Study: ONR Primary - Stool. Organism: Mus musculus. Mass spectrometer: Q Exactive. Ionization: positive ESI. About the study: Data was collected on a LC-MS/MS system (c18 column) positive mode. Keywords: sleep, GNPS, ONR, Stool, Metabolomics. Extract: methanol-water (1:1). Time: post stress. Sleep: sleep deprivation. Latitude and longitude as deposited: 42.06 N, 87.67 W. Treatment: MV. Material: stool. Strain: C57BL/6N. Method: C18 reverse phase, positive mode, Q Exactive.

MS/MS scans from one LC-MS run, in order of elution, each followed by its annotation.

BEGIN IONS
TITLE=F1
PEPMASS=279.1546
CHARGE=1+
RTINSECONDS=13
81.0336 20 C5H5O+ (loss of C6H18N2O5)
84.0808 100 C5H10N+ (loss of C6H13NO6)
96.0443 10 C5H6NO+ (loss of C6H17NO5)
98.0599 10 C5H8NO+ (loss of C6H15NO5)
128.0704 70 C6H10NO2+ (loss of C5H13NO4)
130.0861 45 C6H12NO2+ (loss of C5H11NO4)
164.1069 10 C10H14NO+ (loss of CH9NO5)
225.1233 33 C11H17N2O3+ (loss of 3 H2O)
243.1337 11 C11H19N2O4+ (loss of 2 H2O)
279.1544 16 C11H23N2O6+ precursor
END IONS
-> Level 3: related to the [M+H]+ ion of fructosyl-lysine, NC(CCCCNCC(=O)C(O)C(O)C(O)CO)C(=O)O, with -CH2O (-30.0106 Da). Formula C11H22N2O6, [M+H]+. Treat the relationship as a lead only.

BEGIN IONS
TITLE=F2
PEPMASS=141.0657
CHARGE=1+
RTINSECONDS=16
74.0966 3
81.0448 38 C4H5N2+ (loss of C2H4O2)
95.0603 20 C5H7N2+ (loss of CH2O2)
96.0443 13 C5H6NO+ (loss of CH3NO)
100.0242 5
122.0712 6
123.0551 100 C6H7N2O+ (loss of H2O)
124.0586 3
128.0191 2
141.0654 29 C6H9N2O2+ precursor
END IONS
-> The ion is C6H9N2O2+.

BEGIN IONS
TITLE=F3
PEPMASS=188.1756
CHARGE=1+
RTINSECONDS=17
72.0810 100 C4H10N+ (piece *CCCCN)
84.0808 35 C5H10N+ (loss of C4H12N2O)
100.0756 90 C5H10NO+ (piece *CCCNC(C)=O)
114.0912 22 C6H12NO+ (loss of C3H10N2)
128.0704 24
130.0861 16
142.0862 19
170.0633 56
171.1490 55 C9H19N2O+ (loss of NH3)
188.1754 46 C9H22N3O+ precursor
END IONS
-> Level 2: N1-Acetylspermidine | C9H21N3O | [M+H]+ | C(CCN)CNCCCNC(C)=O

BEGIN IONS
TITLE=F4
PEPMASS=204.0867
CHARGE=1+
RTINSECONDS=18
84.0444 34 C4H6NO+ (loss of C4H8O4)
84.0808 53 C5H10N+ (loss of C3H4O5)
116.0705 37 C5H10NO2+ (loss of C3H4O3)
126.0548 48 C6H8NO2+ (loss of C2H6O3)
131.0576 37
140.0704 63 C7H10NO2+ (loss of CH2O2 + H2O)
158.0811 81 C7H12NO3+ (loss of CH2O2)
186.0756 100 C8H12NO4+ (loss of H2O)
186.1118 29
204.0864 48 C8H14NO5+ precursor
END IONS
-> The ion is C8H14NO5+.

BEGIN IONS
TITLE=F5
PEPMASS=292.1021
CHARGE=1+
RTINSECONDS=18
84.0444 53 C4H6NO+
84.0808 46 C5H10N+
97.0283 82 C5H5O2+ (loss of C6H13NO6)
114.0548 37 C5H8NO2+ (loss of C6H10O6)
130.0498 48 C5H8NO3+ (loss of C6H10O5)
148.0603 54 C5H10NO4+ (loss of C6H8O4)
208.0603 42 C10H10NO4+ (loss of CH8O4)
226.0709 100 C10H12NO5+ (loss of CH6O3)
274.0917 50 C11H16NO7+ (loss of H2O)
292.1024 56 C11H18NO8+ precursor
END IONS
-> The ion is C11H18NO8+. Class: Carboxylic acids and derivatives.

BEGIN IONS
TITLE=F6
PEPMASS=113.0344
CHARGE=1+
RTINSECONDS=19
69.0449 2
70.0289 42 C3H4NO+ (loss of HNCO)
70.0653 6
72.9373 2
84.0808 2
95.0239 8 C4H3N2O+ (loss of H2O)
96.0079 27 C4H2NO2+ (loss of NH3)
100.0242 2
107.0007 2
113.0344 100 C4H5N2O2+ precursor
END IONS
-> Ion C4H5N2O2+, likely [M+H]+ of C4H4N2O2; structure open.
Candidates for C4H4N2O2 [M+H]+, with the chance of each: Uracil, O=c1cc[nH]c(=O)[nH]1 (0.50) | 4-iminooxazin-3-one, N=c1cco[nH]c1=O (0.03) | something else (0.47)

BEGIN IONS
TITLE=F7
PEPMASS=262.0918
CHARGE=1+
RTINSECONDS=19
72.0810 33 C4H10N+ (loss of C6H6O7)
81.0336 53 C5H5O+ (loss of C5H11NO6)
84.0444 35 C4H6NO+ (loss of C6H10O6)
84.0808 43 C5H10N+ (loss of C5H6O7)
97.0283 74 C5H5O2+ (loss of C5H11NO5)
131.0576 35
180.0654 100 C9H10NO3+ (loss of CH6O4)
216.1228 56
226.0710 43 C10H12NO5+ (loss of 2 H2O)
244.1176 45
END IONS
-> The ion is C10H16NO7+.

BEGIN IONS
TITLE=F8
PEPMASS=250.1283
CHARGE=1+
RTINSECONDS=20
72.0810 21 C4H10N+ (loss of C6H10O6)
84.0808 19 C5H10N+ (loss of C5H10O6)
130.0862 11 C6H12NO2+ (loss of C4H8O4)
168.1017 19 C9H14NO2+ (loss of CH6O4)
186.1123 68 C9H16NO3+ (loss of CH2O2 + H2O)
196.0966 20 C10H14NO3+ (loss of 3 H2O)
204.1230 19 C9H18NO4+ (loss of CH2O2)
214.1073 48 C10H16NO4+ (loss of 2 H2O)
232.1180 100 C10H18NO5+ (loss of H2O)
250.1278 17 C10H20NO6+ precursor
END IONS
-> Ion C10H20NO6+, likely [M+H]+ of C10H19NO6; structure open.
Candidates for C10H19NO6 [M+H]+, with the chance of each: CC(C)C(NCC1(O)OCC(O)C1O)C(=O)O (in silico) (0.12) | CC(C)C(NCC(=O)C(O)C(O)CO)C(=O)O (0.08) | something else (0.80)

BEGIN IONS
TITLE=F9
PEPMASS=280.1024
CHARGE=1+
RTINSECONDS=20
81.0335 46 C5H5O+ (loss of C5H13NO7)
84.0808 100 C5H10N+ (loss of C5H8O8)
97.0283 38 C5H5O2+ (loss of C5H13NO6)
128.0704 62 C6H10NO2+ (loss of C4H8O6)
130.0861 53 C6H12NO2+ (loss of C4H6O6)
180.0652 64 C9H10NO3+ (loss of CH8O5)
226.0709 40 C10H12NO5+ (loss of 3 H2O)
244.0814 39 C10H14NO6+ (loss of 2 H2O)
262.0920 45 C10H16NO7+ (loss of H2O)
262.1282 58
END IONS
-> Ion C10H18NO8+, likely [M+H]+ of C10H17NO8; structure open.

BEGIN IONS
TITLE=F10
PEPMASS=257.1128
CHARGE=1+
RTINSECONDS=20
69.0337 4 C4H5O+ (loss of C7H12N2O4)
70.0654 8 C4H8N+ (loss of C7H9NO5)
84.0808 12 C5H10N+ (loss of C6H7NO5)
110.0711 4
123.0552 31 C6H7N2O+ (loss of C5H10O4)
126.0548 6 C6H8NO2+ (loss of C5H9NO3)
141.0656 8 C6H9N2O2+ (loss of C5H8O3)
197.0912 4 C9H13N2O3+ (loss of C2H4O2)
239.1022 35 C11H15N2O4+ (loss of H2O)
257.1129 100 C11H17N2O5+ precursor
END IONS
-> The ion is C11H17N2O5+.

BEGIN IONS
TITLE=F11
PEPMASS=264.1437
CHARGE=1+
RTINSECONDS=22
86.0964 28 C5H12N+ (loss of C6H10O6)
88.0393 10 C3H6NO2+ (loss of C8H16O4)
122.0711 42
131.0575 16
144.0475 12
182.1173 22 C10H16NO2+ (loss of CH6O4)
200.1278 100 C10H18NO3+ (loss of CH2O2 + H2O)
218.1385 21 C10H20NO4+ (loss of CH2O2)
228.1227 57 C11H18NO4+ (loss of 2 H2O)
246.1332 52 C11H20NO5+ (loss of H2O)
END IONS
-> Ion C11H22NO6+, likely [M+H]+ of C11H21NO6; structure open.
Candidates for C11H21NO6 [M+H]+, with the chance of each: CC(C)CC(NCC(=O)C(O)C(O)CO)C(=O)O (0.19) | CC(C)CC(NCC1(O)OCC(O)C1O)C(=O)O (in silico) (0.06) | something else (0.75)

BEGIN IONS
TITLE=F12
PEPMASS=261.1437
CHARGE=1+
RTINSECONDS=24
81.0335 11
84.0807 57 C5H10N+ (loss of C6H11NO5)
86.0963 100 C5H12N+ (loss of C6H9NO5)
129.1019 13 C6H13N2O+ (loss of C5H8O4)
130.0860 10 C6H12NO2+ (loss of C5H9NO3)
147.1125 9 C6H15N2O2+ (loss of C5H6O3)
148.0601 18 C5H10NO4+ (loss of C6H11NO)
180.0651 10
214.1433 11
261.1446 8 C11H21N2O5+ precursor
END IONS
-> Tentative: Leu-Glu (C11H20N2O5, [M+H]+), CC(C)CC(N)C(=O)NC(CCC(=O)O)C(=O)O, or a close isomer.

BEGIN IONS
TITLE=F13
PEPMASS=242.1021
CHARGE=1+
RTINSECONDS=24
55.0546 8 C4H7+ (loss of C7H9NO5)
84.0807 19 C5H10N+ (loss of C6H6O5)
101.0595 21 C5H9O2+ (loss of C6H7NO3)
124.0391 32 C6H6NO2+ (loss of C5H10O3)
126.0549 8 C6H8NO2+ (loss of C5H8O3)
134.0961 10 C9H12N+ (loss of C2H4O5)
162.0911 15 C10H12NO+ (loss of CH4O4)
206.0802 16 C11H12NO3+ (loss of 2 H2O)
224.0912 100 C11H14NO4+ (loss of H2O)
242.1008 51 C11H16NO5+ precursor
END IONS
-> Ion C11H16NO5+, likely [M+H]+ of C11H15NO5; structure open.

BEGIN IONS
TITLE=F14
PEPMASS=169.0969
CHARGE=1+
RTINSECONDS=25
70.0654 14 C4H8N+ (loss of C4H5NO2)
96.0442 21 C5H6NO+ (loss of C3H7NO)
109.0759 44 C6H9N2+ (loss of C2H4O2)
124.0755 11 C7H10NO+ (loss of CH3NO)
126.0547 13 C6H8NO2+ (loss of C2H5N)
137.0707 27 C7H9N2O+ (loss of CH4O)
138.0547 24 C7H8NO2+ (loss of CH5N)
151.0864 85 C8H11N2O+ (loss of H2O)
152.0704 16 C8H10NO2+ (loss of NH3)
169.0968 100 C8H13N2O2+ precursor
END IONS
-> The ion is C8H13N2O2+.

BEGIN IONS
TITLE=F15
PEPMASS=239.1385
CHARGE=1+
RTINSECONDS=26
58.0655 57 C3H8N+ (loss of C9H11NO3)
84.0808 9 C5H10N+ (loss of C7H9NO3)
102.0912 100 C5H12NO+ (loss of C7H7NO2)
116.0704 9 C5H10NO2+ (loss of C7H9NO)
123.0550 50 C6H7N2O+ (loss of C6H12O2)
136.0754 12 C8H10NO+ (loss of C4H9NO2)
139.0862 7 C7H11N2O+ (loss of C5H8O2)
150.0547 17 C8H8NO2+ (loss of C4H11NO)
194.0809 8 C10H12NO3+ (loss of C2H7N)
239.1384 27 C12H19N2O3+ precursor
END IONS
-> Ion C12H19N2O3+, likely [M+H]+ of C12H18N2O3; structure open.

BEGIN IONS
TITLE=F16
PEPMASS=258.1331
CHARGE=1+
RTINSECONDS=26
70.0653 82 C4H8N+ (loss of C8H12O5)
84.0445 39 C4H6NO+ (loss of C8H14O4)
84.0808 100 C5H10N+ (loss of C7H10O5)
86.0963 72 C5H12N+ (loss of C7H8O5)
89.0418 49
164.1068 55 C10H14NO+ (loss of C2H6O4)
198.1122 78 C10H16NO3+ (loss of C2H4O2)
210.1118 71 C11H16NO3+ (loss of CH4O2)
212.1275 63 C11H18NO3+ (loss of CH2O2)
258.1345 83 C12H20NO5+ precursor
END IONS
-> The ion is C12H20NO5+.

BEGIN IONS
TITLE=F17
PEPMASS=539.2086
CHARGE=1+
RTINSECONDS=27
84.0443 30 C4H6NO+
109.0282 20 C6H5O2+
126.0548 100 C6H8NO2+
138.0548 97 C7H8NO2+
144.0653 18 C6H10NO3+
150.0549 22 C8H8NO2+
168.0654 73 C8H10NO3+
186.0759 32 C8H12NO4+
204.0864 50 C8H14NO5+ HexNAc oxonium
210.0758 36 C10H12NO4+
END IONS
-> Level 2: (NAG)(DAM)-None | C21H34N2O14 | [M+H]+ | CC(=O)NC1C(OC2C(COC(C)=O)OC(O)C(NC(C)=O)C2OC(C)C(=O)O)OC(CO)C(O)C1O

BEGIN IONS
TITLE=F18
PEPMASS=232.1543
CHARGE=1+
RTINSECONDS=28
72.0810 33 C4H10N+ (loss of C7H12O4)
84.0808 37 C5H10N+ (loss of C6H12O4)
86.0964 31 C5H12N+ (loss of C6H10O4)
102.0550 23 C4H8NO2+ (loss of C7H14O2)
126.0913 29 C7H12NO+ (loss of C4H10O3)
128.1067 22 C7H14NO+ (loss of C4H8O3)
176.0914 22 C7H14NO4+ (loss of C4H8)
186.1122 45 C9H16NO3+ (loss of C2H6O)
214.1433 31 C11H20NO3+ (loss of H2O)
232.1544 100 C11H22NO4+ precursor
END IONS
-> The ion is C11H22NO4+.

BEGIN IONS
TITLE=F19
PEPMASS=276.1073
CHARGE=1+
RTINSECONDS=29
84.0444 10 C4H6NO+ (loss of C7H12O6)
84.0808 8 C5H10N+ (loss of C6H8O7)
86.0964 13 C5H12N+ (loss of C6H6O7)
126.0548 25 C6H8NO2+ (loss of C5H10O5)
138.0547 100 C7H8NO2+ (loss of C4H10O5)
144.0653 22 C6H10NO3+ (loss of C5H8O4)
168.0653 15 C8H10NO3+ (loss of C3H8O4)
186.0759 9 C8H12NO4+ (loss of C3H6O3)
230.1384 17
258.1333 12
END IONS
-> The ion is C11H18NO7+.
Candidates, with the chance of each: CC(O)=NC1C2OCC(O2)C(O)C1OC(C)C(=O)O as [M+H]+ (0.18) | N-Acetylmuramic Acid, CC(=O)NC1C(O)OC(CO)C(O)C1OC(C)C(=O)O as [M+H-H2O]+ (0.16) | something else (0.66)

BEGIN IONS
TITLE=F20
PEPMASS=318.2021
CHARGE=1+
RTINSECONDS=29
70.0654 8 C4H8N+
72.0809 43 C4H10N+
84.0808 16 C5H10N+
86.0964 100 C5H12N+
129.1017 10 C6H13N2O+ (loss of C8H15NO4)
143.1176 12 C7H15N2O+ (loss of C7H13NO4)
157.1332 11 C8H17N2O+ (loss of C6H11NO4)
171.1492 9 C9H19N2O+ (loss of C5H9NO4)
185.1645 39 C10H21N2O+ (loss of C4H7NO4)
213.1597 9 C11H21N2O2+ (loss of C3H7NO3)
END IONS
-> Ion C14H28N3O5+, likely [M+H]+ of C14H27N3O5; structure open.

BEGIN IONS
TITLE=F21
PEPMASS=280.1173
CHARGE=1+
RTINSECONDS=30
91.0541 27 C7H7+ (loss of C7H11NO5)
120.0806 56 C8H10N+ (loss of C6H8O5)
130.0649 21 C9H8N+ (loss of C5H10O5)
131.0576 28
132.0805 32 C9H10N+ (loss of C5H8O5)
156.0806 23 C11H10N+ (loss of C3H8O5)
216.1017 24 C13H14NO2+ (loss of CH2O2 + H2O)
234.1121 100 C13H16NO3+ (loss of CH2O2)
262.1067 74 C14H16NO4+ (loss of H2O)
280.1171 37 C14H18NO5+ precursor
END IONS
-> The ion is C14H18NO5+. Class: Carboxylic acids and derivatives.

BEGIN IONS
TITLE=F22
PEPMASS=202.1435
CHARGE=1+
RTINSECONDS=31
86.0964 34 C5H12N+ (loss of C5H8O3)
98.0235 9 C4H4NO2+ (loss of C6H16O)
124.0755 10 C7H10NO+ (loss of C3H10O2)
132.1016 13 C6H14NO2+ (loss of C4H6O)
142.0859 11 C7H12NO2+ (loss of C3H8O)
146.0809 74 C6H12NO3+ (loss of C4H8)
156.1381 14 C9H18NO+ (loss of CH2O2)
184.0967 12
184.1326 11 C10H18NO2+ (loss of H2O)
202.1433 100 C10H20NO3+ precursor
END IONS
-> Ion C10H20NO3+, likely [M+H]+ of C10H19NO3; structure open.

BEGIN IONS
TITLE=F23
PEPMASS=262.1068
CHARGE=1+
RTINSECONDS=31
84.0808 36 C5H10N+ (loss of C9H6O4)
86.0964 57
91.0541 69 C7H7+ (loss of C7H9NO4)
108.0443 19 C6H6NO+ (loss of C8H10O3)
120.0805 34 C8H10N+ (loss of C6H6O4)
130.0649 63 C9H8N+ (loss of C5H8O4)
156.0806 57 C11H10N+ (loss of C3H6O4)
198.0912 47 C13H12NO+ (loss of CH2O2 + H2O)
216.1023 44 C13H14NO2+ (loss of CH2O2)
262.1061 100 C14H16NO4+ precursor
END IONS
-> The ion is C14H16NO4+.

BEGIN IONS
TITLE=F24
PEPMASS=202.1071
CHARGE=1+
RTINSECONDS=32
72.0446 14 C3H6NO+ (loss of C6H10O3)
73.0285 17 C3H5O2+ (loss of C6H11NO2)
86.0964 23 C5H12N+ (loss of C4H4O4)
98.0235 26 C4H4NO2+ (loss of C5H12O2)
116.0340 31 C4H6NO3+ (piece *C(=O)NCCC(=O)O)
124.0755 33 C7H10NO+ (loss of C2H6O3)
142.0861 39 C7H12NO2+ (loss of C2H4O2)
146.0809 39 C6H12NO3+ (piece *NC(=O)C(O)C(C)(C)CO)
184.0966 36 C9H14NO3+ (loss of H2O)
202.1070 100 C9H16NO4+ precursor
END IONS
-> [M+H-H2O]+ of C9H17NO5: pantothenic acid, CC(C)(CO)C(O)C(=O)NCCC(=O)O.
Candidates for C9H17NO5 [M+H-H2O]+, with the chance of each: pantothenic acid, CC(C)(CO)C(O)C(=O)NCCC(=O)O (0.90) | something else (0.10)

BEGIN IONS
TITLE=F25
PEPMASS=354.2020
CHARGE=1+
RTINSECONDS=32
70.0653 6 C4H8N+
84.0809 14 C5H10N+
101.0595 3 C5H9O2+
130.0859 6 C6H12NO2+
191.1174 7 C11H15N2O+ (loss of C6H13NO4)
225.1226 5 C11H17N2O3+ (loss of C6H11NO2)
291.1696 54 C16H23N2O3+ (loss of CH5NO2)
292.1730 3
309.1798 13 C16H25N2O4+ (loss of CH3NO)
354.2023 100 C17H28N3O5+ precursor
END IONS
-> Ion formula probably C17H28N3O5+.

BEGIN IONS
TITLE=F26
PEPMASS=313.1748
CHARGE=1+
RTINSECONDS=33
70.0653 100 C4H8N+
72.0809 17 C4H10N+
84.0807 24 C5H10N+
110.0713 16
116.0705 37 C5H10NO2+ (loss of C10H15NO3)
150.0911 47 C9H12NO+ (loss of C6H13NO4)
213.1230 79 C10H17N2O3+ (loss of C5H8O2)
214.1261 16
295.1647 33 C15H23N2O4+ (loss of H2O)
313.1755 66 C15H25N2O5+ precursor
END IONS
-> The ion is C15H25N2O5+. This ion alone may not settle the call.

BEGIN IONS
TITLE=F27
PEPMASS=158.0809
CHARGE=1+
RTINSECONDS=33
70.0653 8 C4H8N+ (loss of C3H4O3)
84.0444 28 C4H6NO+ (loss of C3H6O2)
84.0808 6 C5H10N+ (loss of C2H2O3)
86.0964 29 C5H12N+ (loss of C2O3)
109.0758 6
112.0755 95 C6H10NO+ (loss of CH2O2)
112.1119 39
125.0022 7
130.0861 6 C6H12NO2+ (loss of CO)
158.0812 100 C7H12NO3+ precursor
END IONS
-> The ion is C7H12NO3+.
Candidates, with the chance of each: 2-(ethylamino)pentanedioic acid, CCNC(CCC(=O)O)C(=O)O as [M+H-H2O]+ (0.10) | 1-ethyl-5-oxopyrrolidine-2-carboxylic acid, CCN1C(=O)CCC1C(=O)O as [M+H]+ (0.06) | something else (0.84)

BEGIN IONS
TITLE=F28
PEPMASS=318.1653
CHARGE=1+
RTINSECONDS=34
70.0653 31 C4H8N+
72.0809 34 C4H10N+
84.0807 47 C5H10N+
86.0964 100 C5H12N+
110.0711 12 C5H8N3+
129.1016 15 C6H13N2O+ (loss of C7H11NO5)
130.0862 13 C6H12NO2+ (loss of C7H12N2O4)
143.1177 23 C7H15N2O+ (loss of C6H9NO5)
185.1647 19 C10H21N2O+ (loss of C3H3NO5)
201.1230 11 C9H17N2O3+ (loss of C4H7NO3)
END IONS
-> Ion C13H24N3O6+, likely [M+H]+ of C13H23N3O6; structure open.

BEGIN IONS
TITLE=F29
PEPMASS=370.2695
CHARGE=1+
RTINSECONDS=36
70.0655 15 C4H8N+
72.0810 32 C4H10N+
84.0809 20 C5H10N+
110.0714 5 C5H8N3+
130.0866 4
282.1695 100 C15H24NO4+ (loss of C4H12N2)
282.2000 4
299.1967 13 C15H27N2O4+ (loss of C4H9N)
353.2429 34 C19H33N2O4+ (loss of NH3)
370.2702 49 C19H36N3O4+ precursor
END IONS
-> Ion C19H36N3O4+, likely [M+H]+ of C19H35N3O4; structure open.

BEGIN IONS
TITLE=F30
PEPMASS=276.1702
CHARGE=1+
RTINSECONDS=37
84.0818 26
91.0551 15 C7H7+ (loss of C8H15N3O2)
120.0806 22 C8H10N+ (loss of C7H12N2O2)
129.1019 11 C6H13N2O+ (loss of C9H9NO)
175.0863 26 C10H11N2O+ (loss of C5H11NO)
186.1274 8 C13H16N+ (loss of C2H6N2O2)
203.0811 9 C11H11N2O2+ (loss of C4H11N)
231.1488 20 C14H19N2O+ (loss of CH3NO)
259.1436 100 C15H19N2O2+ (loss of NH3)
276.1697 57 C15H22N3O2+ precursor
END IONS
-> The ion is C15H22N3O2+.
Candidates for C15H21N3O2 [M+H]+, with the chance of each: 3-(4-aminobutyl)-6-benzylpiperazine-2,5-dione, NCCCCC1NC(=O)C(Cc2ccccc2)NC1=O (0.41) | something else (0.59)
